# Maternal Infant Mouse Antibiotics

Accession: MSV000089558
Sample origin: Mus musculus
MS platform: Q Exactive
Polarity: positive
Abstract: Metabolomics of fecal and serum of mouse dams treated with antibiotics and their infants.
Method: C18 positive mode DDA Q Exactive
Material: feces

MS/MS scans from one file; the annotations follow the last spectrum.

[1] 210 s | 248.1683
BIG PEAKS: 231.1415 [C12H23O2S+] / 153.1276 [C10H17O+] / 135.1170 [C10H15+]. MID-SIZE PEAKS: 69.0703 [C5H9+] / 61.0112 [C2H5S+] / 230.1471 / 171.1381 [C10H19O2+] / 97.0649 [C6H9O+] / 95.0856 [C7H11+] / 107.0856 [C8H11+] / 93.0700 [C7H9+] / 109.1013 [C8H13+] / 81.0701 [C6H9+] / 232.1450. SMALL PEAKS: 154.1309 / 67.0547 [C5H7+] / 57.0341 [C3H5O+] / 111.0806 [C7H11O+] / 83.0858 [C6H11+] / 136.1204 / 148.1203 / 79.0545 [C6H7+].
[2] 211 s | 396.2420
BIG PEAKS: 131.0494 [C9H7O+] / 72.0812 / 279.2322 / 179.1432 [C12H19O+] / 95.0856 [C7H11+] / 161.1327 [C12H17+] / 81.0702 [C6H9+] / 67.0547 [C5H7+] / 109.1013 [C8H13+]. MID-SIZE PEAKS: 70.0655 / 202.1228 [C13H16NO+] / 137.1327 [C10H17+] / 123.1170 [C9H15+] / 135.1171 [C10H15+] / 119.0857 [C9H11+] / 121.1013 / 69.0703 [C5H9+] / 280.2357 / 133.1013 [C10H13+] / 93.0700 [C7H9+] / 379.2961 / 219.1492.
[3] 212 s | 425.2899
BIG PEAKS: 371.2585 [C24H35O3+] / 353.2480 [C24H33O2+] / 227.1797 [C17H23+] / 107.0857 [C8H11+] / 121.1014 / 95.0857 [C7H11+] / 255.2110 / 81.0701 [C6H9+] / 125.0963 [C8H13O+] / 275.2010 [C18H27O2+] / 139.1120 [C9H15O+] / 145.1014 [C11H13+] / 93.0700 [C7H9+] / 159.1171 [C12H15+] / 133.1014 [C10H13+] / 189.1124 [C9H17O4+] / 97.1014 [C7H13+] / 372.2618 / 109.1013 [C8H13+] / 67.0546 [C5H7+] / 277.2167 [C18H29O2+] / 135.1170 [C10H15+].

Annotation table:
1 (248.1683): The ion is C12H26NO2S+.
2 (396.2420): The ion is C18H38NO6S+.
3 (425.2899): Tentative composition C24H41O6+.
